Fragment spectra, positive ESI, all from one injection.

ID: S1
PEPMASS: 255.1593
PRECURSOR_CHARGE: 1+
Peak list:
picco 195.1384 int. 100 = C12H19O2+
picco 109.1014 int. 17 = C8H13+
picco 255.1563 int. 15
picco 139.0757 int. 11 = C8H11O2+
picco 149.1328 int. 10 = C11H17+
picco 151.1486 int. 10 = C11H19+
picco 167.1435 int. 8 = C11H19O+
picco 95.0858 int. 5 = C7H11+
picco 125.0967 int. 5 = C8H13O+
picco 137.0965 int. 4 = C9H13O+
//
The ion is C14H23O4+. Retention 3.8 min.

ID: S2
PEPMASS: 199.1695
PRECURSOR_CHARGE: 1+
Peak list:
picco 163.1485 int. 100 = C12H19+
picco 81.0702 int. 64 = C6H9+
picco 107.0857 int. 62 = C8H11+
picco 121.1014 int. 53 = C9H13+
picco 123.1170 int. 49 = C9H15+
picco 93.0701 int. 31 = C7H9+
picco 95.0857 int. 25 = C7H11+
picco 135.1171 int. 17 = C10H15+
picco 83.0858 int. 12 = C6H11+
picco 85.0651 int. 11 = C5H9O+
//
Likely formula C12H22O2 ([M+H]+, ion C12H23O2+). Retention 3.9 min.

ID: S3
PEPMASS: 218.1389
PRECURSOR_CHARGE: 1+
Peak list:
picco 106.0137 int. 100 = C2H4NO4+
picco 88.0031 int. 25 = C2H2NO3+
picco 131.0494 int. 10
picco 97.0649 int. 3
//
The ion is C10H20NO4+. Retention 4.0 min.

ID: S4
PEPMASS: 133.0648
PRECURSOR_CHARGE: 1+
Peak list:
picco 133.0651 int. 100 = C9H9O+ (precursor)
picco 105.0701 int. 49 = C8H9+
picco 123.0806 int. 20
picco 79.0545 int. 17 = C6H7+
picco 103.0544 int. 6 = C8H7+
picco 88.0216 int. 2
picco 89.0022 int. 2
picco 95.0494 int. 1
//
The ion is C9H9O+. Likely class: Benzene and substituted derivatives. Retention 4.1 min.

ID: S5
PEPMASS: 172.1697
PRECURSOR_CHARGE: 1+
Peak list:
picco 172.1698 int. 100 = C10H22NO+ (precursor)
picco 88.0759 int. 19 = C4H10NO+
picco 102.0915 int. 10 = C5H12NO+
picco 148.9773 int. 4
picco 116.1071 int. 3 = C6H14NO+
picco 130.9667 int. 1
picco 125.9610 int. 1
picco 100.0755 int. 1 = C5H10NO+
picco 85.1013 int. 1 = C6H13+
picco 130.1229 int. 1
//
Likely formula C10H21NO ([M+H]+, ion C10H22NO+). Retention 4.1 min.
Possible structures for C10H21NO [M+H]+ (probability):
  Decanamide, CCCCCCCCCC(N)=O (0.12)
  N,N-Dimethyloctanamide, CCCCCCCC(=O)N(C)C (0.07)
  not listed (0.81)

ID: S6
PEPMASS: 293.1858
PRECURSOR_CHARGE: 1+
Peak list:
picco 181.0973 int. 100 = C9H13N2O2+
picco 89.0711 int. 76 = C3H9N2O+
picco 149.0600 int. 60 = C9H9O2+
picco 163.1119 int. 45 = C11H15O+
picco 107.0492 int. 27 = C7H7O+
picco 237.1603 int. 22 = C13H21N2O2+
picco 237.1237 int. 15 = C12H17N2O3+
picco 205.1228 int. 3
//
The ion is C16H25N2O3+. Retention 4.2 min.

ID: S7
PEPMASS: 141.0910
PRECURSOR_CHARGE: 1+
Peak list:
picco 87.0443 int. 100 = C4H7O2+
picco 141.0912 int. 72 = C8H13O2+ (precursor)
picco 116.9721 int. 49
picco 123.1169 int. 44
picco 81.0701 int. 36 = C6H9+
picco 95.0858 int. 34 = C7H11+
picco 113.0712 int. 18
picco 99.0919 int. 17
picco 97.1012 int. 16 = C7H13+
picco 97.0651 int. 14 = C6H9O+
//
The ion is C8H13O2+. Possibly formed in the source. Retention 4.2 min.

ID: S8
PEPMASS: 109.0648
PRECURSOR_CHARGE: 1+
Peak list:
picco 109.0650 int. 100 = C7H9O+ (precursor)
picco 81.0702 int. 18 = C6H9+
picco 94.0415 int. 15 = C6H6O+•
picco 91.0544 int. 13 = C7H7+
picco 107.0493 int. 11
picco 79.0545 int. 5 = C6H7+
picco 86.0066 int. 4
//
The ion is C7H9O+. Retention 4.3 min.

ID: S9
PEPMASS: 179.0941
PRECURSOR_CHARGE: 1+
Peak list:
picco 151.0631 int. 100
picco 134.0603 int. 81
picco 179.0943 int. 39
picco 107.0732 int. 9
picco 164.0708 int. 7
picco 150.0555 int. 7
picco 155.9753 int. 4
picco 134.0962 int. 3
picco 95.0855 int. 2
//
Unassigned. Retention 4.3 min.

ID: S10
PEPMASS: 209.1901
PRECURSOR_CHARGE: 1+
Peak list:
picco 209.1903 int. 100 = C14H25O+ (precursor)
picco 153.1276 int. 57 = C10H17O+
picco 125.0963 int. 32 = C8H13O+
picco 95.0857 int. 29 = C7H11+
picco 135.1170 int. 29 = C10H15+
picco 109.1013 int. 16 = C8H13+
picco 83.0858 int. 16 = C6H11+
picco 107.0856 int. 15 = C8H11+
picco 85.1014 int. 14 = C6H13+
picco 167.1432 int. 10 = C11H19O+
//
The ion is C14H25O+. Retention 4.3 min.
Possible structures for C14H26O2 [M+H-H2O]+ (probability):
  2,4,7,9-Tetramethyl-5-decyne-4,7-diol, CC(C)CC(C)(O)C#CC(C)(O)CC(C)C (0.30)
  not listed (0.70)

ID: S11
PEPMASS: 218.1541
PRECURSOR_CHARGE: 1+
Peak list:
picco 218.1544 int. 100 = C14H20NO+ (precursor)
picco 120.0446 int. 91 = C7H6NO+
picco 200.1437 int. 56 = C14H18N+
picco 158.0967 int. 18 = C11H12N+
picco 171.1045 int. 12 = C12H13N+•
picco 120.0809 int. 7 = C8H10N+
picco 148.1123 int. 6 = C10H14N+
picco 130.0654 int. 6 = C9H8N+
picco 106.0653 int. 6 = C7H8N+
picco 172.1120 int. 6 = C12H14N+
//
Likely formula C14H19NO ([M+H]+, ion C14H20NO+). Retention 4.4 min.

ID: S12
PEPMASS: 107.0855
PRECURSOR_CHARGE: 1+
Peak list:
picco 107.0857 int. 100 = C8H11+ (precursor)
picco 91.0544 int. 82 = C7H7+
picco 105.0701 int. 40
picco 79.0545 int. 12 = C6H7+
picco 95.0491 int. 2
picco 92.0622 int. 2
//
The ion is C8H11+. Retention 4.5 min.
Possible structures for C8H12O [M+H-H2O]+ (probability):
  2,5-dimethylcyclohexa-2,4-dien-1-ol, CC1=CC=C(C)C(O)C1 (0.07)
  1,5-dimethylcyclohexa-2,4-dien-1-ol, CC1=CC=CC(C)(O)C1 (0.06)
  1,4-dimethylcyclohexa-2,4-dien-1-ol, CC1=CCC(C)(O)C=C1 (0.05)
  not listed (0.82)

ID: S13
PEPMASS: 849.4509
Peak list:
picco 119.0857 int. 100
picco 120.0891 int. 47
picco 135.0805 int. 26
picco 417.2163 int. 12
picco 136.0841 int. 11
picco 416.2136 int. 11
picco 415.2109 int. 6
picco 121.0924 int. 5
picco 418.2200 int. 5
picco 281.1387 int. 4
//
Not annotated. Retention 4.5 min.

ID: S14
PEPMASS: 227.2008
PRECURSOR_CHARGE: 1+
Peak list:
picco 109.1014 int. 100 = C8H13+
picco 95.0857 int. 100 = C7H11+
picco 151.1484 int. 97 = C11H19+
picco 191.1797 int. 88 = C14H23+
picco 121.1014 int. 69 = C9H13+
picco 149.1328 int. 60 = C11H17+
picco 135.1170 int. 54
picco 123.1170 int. 44 = C9H15+
picco 107.0857 int. 37 = C8H11+
picco 83.0858 int. 27 = C6H11+
//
The ion is C14H27O2+. Retention 4.5 min.

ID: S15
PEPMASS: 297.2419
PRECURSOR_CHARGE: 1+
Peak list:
picco 279.2321 int. 100 = C18H31O2+
picco 133.0651 int. 86 = C9H9O+
picco 95.0858 int. 46 = C7H11+
picco 81.0702 int. 44 = C6H9+
picco 261.2217 int. 31 = C18H29O+
picco 297.2419 int. 30 = C18H33O3+ (precursor)
picco 109.1015 int. 29 = C8H13+
picco 99.0807 int. 23 = C6H11O+
picco 147.1171 int. 19 = C11H15+
picco 121.1016 int. 19 = C9H13+
//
The ion is C18H33O3+. Retention 4.5 min.

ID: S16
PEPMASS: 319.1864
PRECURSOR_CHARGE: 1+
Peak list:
picco 123.1171 int. 100 = C9H15+
picco 84.0447 int. 74 = C4H6NO+
picco 125.0964 int. 56 = C8H13O+
picco 122.1092 int. 33
picco 170.1180 int. 31 = C9H16NO2+
picco 83.0495 int. 30 = C5H7O+
picco 107.0858 int. 25 = C8H11+
picco 86.0603 int. 24 = C4H8NO+
picco 140.1198 int. 14
picco 115.0392 int. 13 = C5H7O3+
//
Formula C14H26N2O6 ([M+H]+), rings plus double bonds: 3. No structure assigned. Retention 4.5 min.

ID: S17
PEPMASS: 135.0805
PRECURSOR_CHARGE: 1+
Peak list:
picco 107.0857 int. 100 = C8H11+
picco 135.0806 int. 13 = C9H11O+ (precursor)
picco 105.0701 int. 10 = C8H9+
picco 91.0544 int. 9 = C7H7+
picco 109.0650 int. 5 = C7H9O+
picco 79.0545 int. 3
//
The ion is C9H11O+. Retention 4.6 min.

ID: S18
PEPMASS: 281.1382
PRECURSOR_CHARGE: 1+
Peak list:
picco 135.0806 int. 100 = C9H11O+
picco 133.0650 int. 57 = C9H9O+
picco 107.0857 int. 48 = C8H11+
picco 83.0494 int. 10 = C5H7O+
picco 85.0286 int. 9 = C4H5O2+
picco 111.0443 int. 9 = C6H7O2+
picco 129.0548 int. 9 = C6H9O3+
picco 147.0654 int. 8 = C6H11O4+
picco 119.0857 int. 8 = C9H11+
picco 91.0392 int. 6 = C3H7O3+
//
The ion is C15H21O5+. Retention 4.6 min.

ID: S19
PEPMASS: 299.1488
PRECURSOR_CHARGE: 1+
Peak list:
picco 135.0807 int. 100 = C9H11O+
picco 107.0858 int. 49 = C8H11+
picco 129.0548 int. 47 = C6H9O3+
picco 83.0495 int. 27 = C5H7O+
picco 111.0443 int. 26 = C6H7O2+
picco 147.0655 int. 23 = C6H11O4+
picco 85.0287 int. 18 = C4H5O2+
picco 165.0761 int. 17 = C6H13O5+
picco 88.1123 int. 8
picco 87.0443 int. 7 = C4H7O2+
//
Likely formula C15H22O6 ([M+H]+, ion C15H23O6+). Retention 4.6 min.
Possible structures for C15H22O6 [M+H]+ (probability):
  Cc1ccc(C2OCC(O)C(C(O)C(O)CO)O2)cc1C (0.11)
  Cc1ccc(C2OC(CO)C(O)C(C(O)CO)O2)cc1C (0.08)
  Cc1ccc(C2OCC(O)C(C(O)C(O)CO)O2)c(C)c1 (0.06)
  not listed (0.75)

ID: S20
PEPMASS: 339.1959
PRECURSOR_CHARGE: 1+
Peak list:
picco 133.0650 int. 100 = C9H9O+
picco 171.1171 int. 43 = C13H15+
picco 145.1015 int. 25 = C11H13+
picco 119.0858 int. 13 = C9H11+
picco 156.0937 int. 12 = C12H12+•
picco 189.1277 int. 6 = C13H17O+
picco 143.0858 int. 4 = C11H11+
picco 105.0701 int. 3
//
The ion is C22H27O3+. Retention 4.6 min.

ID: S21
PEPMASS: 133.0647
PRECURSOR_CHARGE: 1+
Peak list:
picco 133.0652 int. 100 = C9H9O+ (precursor)
picco 105.0702 int. 50 = C8H9+
picco 123.0807 int. 21
picco 79.0546 int. 18 = C6H7+
picco 103.0545 int. 6 = C8H7+
picco 88.0216 int. 1
picco 109.0649 int. 1
picco 95.0493 int. 1
picco 81.0703 int. 1
//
The ion is C9H9O+. Likely class: Benzene and substituted derivatives. Retention 4.6 min.

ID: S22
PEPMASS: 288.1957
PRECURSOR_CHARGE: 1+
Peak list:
picco 167.1434 int. 100 = C11H19O+
picco 242.1908 int. 39 = C17H24N+
picco 260.2013 int. 24 = C17H26NO+
picco 200.1437 int. 16 = C14H18N+
picco 185.1539 int. 9 = C11H21O2+
picco 125.0963 int. 9 = C8H13O+
picco 214.1594 int. 7 = C15H20N+
picco 218.1545 int. 5 = C14H20NO+
picco 149.1328 int. 5 = C11H17+
picco 104.0497 int. 4 = C7H6N+
//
The ion is C18H26NO2+. Retention 4.7 min.

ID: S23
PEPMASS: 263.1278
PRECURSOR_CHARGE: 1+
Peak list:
picco 95.0494 int. 100 = C6H7O+
picco 113.0600 int. 69 = C6H9O2+
picco 133.0651 int. 53 = C9H9O+
picco 263.1281 int. 29 = C15H19O4+ (precursor)
//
The ion is C15H19O4+. Retention 4.7 min.

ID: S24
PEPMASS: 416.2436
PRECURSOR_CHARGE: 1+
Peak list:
picco 119.0858 int. 100 = C9H11+
picco 133.0650 int. 41 = C9H9O+
picco 135.0806 int. 40 = C9H11O+
picco 120.0891 int. 24
picco 134.0684 int. 22
picco 107.0857 int. 10 = C8H11+
picco 185.1328 int. 8
picco 157.1014 int. 5
picco 113.0598 int. 4 = C6H9O2+
picco 91.0542 int. 2 = C7H7+
//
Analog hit: Eplerenone | COC(=O)C1C=C2CC(=O)CCC2(C)C23OC2CC2(C)C(CCC24CCC(=O)O4)C13 | [M+NH4]+ | delta -15.9949 | -O. Likely C24H30O5, observed as [M+NH4]+. Treat the relationship as a lead only. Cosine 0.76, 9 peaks. Retention 4.9 min.

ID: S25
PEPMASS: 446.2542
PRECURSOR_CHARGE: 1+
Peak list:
picco 133.0650 int. 100 = C9H9O+
picco 119.0858 int. 29 = C9H11+
picco 281.1385 int. 17 = C15H21O5+
picco 131.0705 int. 4 = C6H11O3+
picco 113.0599 int. 4
picco 135.0807 int. 3
picco 95.0493 int. 3
picco 263.1281 int. 2
picco 151.0756 int. 2
//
Likely formula C25H32O6 ([M+NH4]+, ion C25H36NO6+). Retention 4.9 min.
Possible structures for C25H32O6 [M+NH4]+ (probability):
  Cc1ccc(C2OC3COC(c4ccc(C(C)C)cc4)OC3C(C(O)CO)O2)cc1C (0.18)
  Cc1ccc(C2OCC3OC(c4ccc(C(C)C)cc4)OC(C(O)CO)C3O2)cc1C (0.10)
  Cc1ccc(C2OC(C(O)CO)C3OC(c4ccc(C)c(C)c4)OC(C)C3O2)cc1C (0.05)
  not listed (0.67)

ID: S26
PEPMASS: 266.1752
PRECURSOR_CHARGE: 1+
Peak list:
picco 266.1755 int. 100 = C15H24NO3+ (precursor)
picco 151.0632 int. 32 = C8H9NO2+•
picco 166.0866 int. 29 = C9H12NO2+
picco 148.0760 int. 9 = C9H10NO+
picco 134.0594 int. 1
picco 150.0553 int. 1
//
Likely formula C15H23NO3 ([M+H]+, ion C15H24NO3+). Retention 5.0 min.
Possible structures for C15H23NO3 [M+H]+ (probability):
  2-butoxyethyl 4-(dimethylamino)benzoate, CCCCOCCOC(=O)c1ccc(N(C)C)cc1 (0.46)
  6-hydroxyhexyl 4-(dimethylamino)benzoate, CN(C)c1ccc(C(=O)OCCCCCCO)cc1 (0.23)
  not listed (0.31)

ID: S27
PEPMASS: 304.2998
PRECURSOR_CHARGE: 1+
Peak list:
picco 304.3001 int. 100 = C21H38N+ (precursor)
picco 91.0544 int. 35 = C7H7+
picco 212.2377 int. 23 = C14H30N+
picco 113.0599 int. 6
//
[M]+ of C21H38N: Benzododecinium, CCCCCCCCCCCC[N+](C)(C)Cc1ccccc1, or an isomer much like it. Retention 5.0 min.
Possible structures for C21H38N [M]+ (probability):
  Benzododecinium, CCCCCCCCCCCC[N+](C)(C)Cc1ccccc1 (0.97)
  not listed (0.03)

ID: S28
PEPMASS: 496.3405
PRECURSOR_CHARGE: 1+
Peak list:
picco 184.0737 int. 100 = C5H15NO4P+
picco 104.1072 int. 84 = C5H14NO+
picco 496.3406 int. 22 = C24H51NO7P+ (precursor)
picco 86.0967 int. 17 = C5H12N+
picco 478.3302 int. 9 = C24H49NO6P+
picco 125.0001 int. 6 = C2H6O4P+
picco 313.2742 int. 3
//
Level 3: LPC 16:0 | C24H50NO7P | [M+H]+. Retention 5.0 min.

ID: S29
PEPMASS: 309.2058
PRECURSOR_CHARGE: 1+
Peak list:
picco 221.1178 int. 100 = C13H17O3+
picco 85.0287 int. 91 = C4H5O2+
picco 115.0392 int. 88 = C5H7O3+
picco 175.1121 int. 32 = C12H15O+
picco 253.1437 int. 18 = C14H21O4+
picco 193.1226 int. 16 = C12H17O2+
picco 203.1071 int. 13
picco 87.0443 int. 13 = C4H7O2+
picco 309.2063 int. 11 = C18H29O4+ (precursor)
picco 161.0965 int. 11 = C11H13O+
//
The ion is C18H29O4+. Retention 5.1 min.

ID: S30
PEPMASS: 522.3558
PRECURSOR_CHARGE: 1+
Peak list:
picco 184.0737 int. 100 = C5H15NO4P+
picco 104.1072 int. 84 = C5H14NO+
picco 522.3563 int. 22 = C26H53NO7P+ (precursor)
picco 86.0967 int. 18 = C5H12N+
picco 504.3459 int. 9 = C26H51NO6P+
picco 125.0000 int. 6 = C2H6O4P+
//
lysophosphatidylcholine; LPC 18:1; C26H52NO7P; [M+H]+. Double-bond position and branching are not determined. Retention 5.2 min.

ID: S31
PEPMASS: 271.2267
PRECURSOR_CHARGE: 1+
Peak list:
picco 99.0806 int. 100 = C6H11O+
picco 271.2303 int. 95 = C16H31O3+ (precursor)
picco 95.0857 int. 69 = C7H11+
picco 97.1014 int. 56 = C7H13+
picco 81.0702 int. 55 = C6H9+
picco 83.0858 int. 55 = C6H11+
picco 217.1955 int. 49 = C16H25+
picco 109.1014 int. 49 = C8H13+
picco 121.1013 int. 47 = C9H13+
picco 123.1170 int. 34 = C9H15+
//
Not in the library, but it fragments like 12-Hydroxy lauric acid (O=C(O)CCCCCCCCCCCO) offset by +54.0470 = +C4H6. Ion C16H31O3+, neutral C16H30O3. The formula is firmer than the structure. Retention 5.2 min.

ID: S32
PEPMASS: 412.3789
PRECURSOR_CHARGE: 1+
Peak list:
picco 412.3789 int. 100 = C25H50NO3+ (precursor)
picco 312.2896 int. 71 = C19H38NO2+
picco 255.2321 int. 48 = C16H31O2+
picco 102.0915 int. 12 = C5H12NO+
picco 272.2585 int. 11 = C16H34NO2+
picco 85.0650 int. 5 = C5H9O+
picco 123.1169 int. 3 = C9H15+
picco 84.0810 int. 3
picco 371.1632 int. 2
picco 81.0701 int. 2
//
Likely formula C25H49NO3 ([M+H]+, ion C25H50NO3+). Retention 5.2 min.
Possible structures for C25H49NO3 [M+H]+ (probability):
  CCCCCCCCCCCCCC(=O)OCCN1C(C)(C)CC(O)CC1(C)C (in silico) (0.18)
  not listed (0.82)

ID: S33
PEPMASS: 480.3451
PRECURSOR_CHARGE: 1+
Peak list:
picco 104.1072 int. 100 = C5H14NO+
picco 480.3457 int. 98 = C24H51NO6P+ (precursor)
picco 86.0967 int. 45 = C5H12N+
picco 184.0737 int. 33 = C5H15NO4P+
picco 125.0001 int. 26 = C2H6O4P+
picco 181.0263 int. 20 = C5H10O5P+
picco 240.0999 int. 14 = C8H19NO5P+
//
The ion is C24H51NO6P+. Likely class: Glycerophospholipids. Retention 5.2 min.

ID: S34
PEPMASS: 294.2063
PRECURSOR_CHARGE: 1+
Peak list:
picco 221.1178 int. 100 = C13H17O3+
picco 203.1071 int. 40
picco 161.0965 int. 30 = C11H13O+
picco 165.0550 int. 16 = C9H9O3+
picco 175.1122 int. 8 = C12H15O+
picco 179.1071 int. 7 = C11H15O2+
picco 277.1803 int. 4
picco 294.2101 int. 3 = C17H28NO3+ (precursor)
//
The ion is C17H28NO3+. Likely class: Benzene and substituted derivatives. Retention 5.2 min.

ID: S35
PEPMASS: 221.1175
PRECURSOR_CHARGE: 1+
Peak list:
picco 221.1178 int. 100 = C13H17O3+ (precursor)
picco 165.0550 int. 99 = C9H9O3+
picco 179.1071 int. 74 = C11H15O2+
picco 161.0965 int. 67 = C11H13O+
picco 90.9768 int. 41
picco 137.0600 int. 19 = C8H9O2+
picco 175.1119 int. 18 = C12H15O+
picco 203.1071 int. 17 = C13H15O2+
picco 133.1016 int. 6 = C10H13+
picco 193.1226 int. 6 = C12H17O2+
//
The ion is C13H17O3+. Retention 5.2 min.

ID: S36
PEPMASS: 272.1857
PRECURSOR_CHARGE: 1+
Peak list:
picco 83.0858 int. 100 = C6H11+
picco 87.0443 int. 59 = C4H7O2+
picco 169.1227 int. 16 = C10H17O2+
picco 255.2321 int. 14
picco 255.1594 int. 10 = C14H23O4+
picco 254.2487 int. 5
picco 95.0858 int. 5 = C7H11+
picco 109.1016 int. 5 = C8H13+
picco 123.1172 int. 3
picco 81.0701 int. 3
//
The ion is C14H26NO4+. Retention 5.2 min.

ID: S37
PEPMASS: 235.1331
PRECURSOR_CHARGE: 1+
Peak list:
picco 133.0651 int. 100 = C9H9O+
picco 179.1071 int. 11 = C11H15O2+
picco 85.0651 int. 4
picco 107.0857 int. 2
//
The ion is C14H19O3+. Retention 5.2 min.

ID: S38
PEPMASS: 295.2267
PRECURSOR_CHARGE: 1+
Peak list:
picco 179.1434 int. 100 = C12H19O+
picco 277.2164 int. 50 = C18H29O2+
picco 135.1171 int. 40 = C10H15+
picco 93.0701 int. 38 = C7H9+
picco 121.1014 int. 29 = C9H13+
picco 95.0857 int. 29 = C7H11+
picco 81.0702 int. 28 = C6H9+
picco 99.0807 int. 25 = C6H11O+
picco 107.0857 int. 25 = C8H11+
picco 79.0546 int. 18 = C6H7+
//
C18H30O3, seen as [M+H]+: FA 18:3;O. Retention 5.3 min.

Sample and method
Organism: Homo sapiens
Mass spectrometer: Q Exactive
Study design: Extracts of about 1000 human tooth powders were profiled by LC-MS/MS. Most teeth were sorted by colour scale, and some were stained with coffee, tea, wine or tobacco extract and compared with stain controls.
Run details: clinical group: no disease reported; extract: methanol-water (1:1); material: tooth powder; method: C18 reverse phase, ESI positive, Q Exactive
Project: phase2 1000 teeth
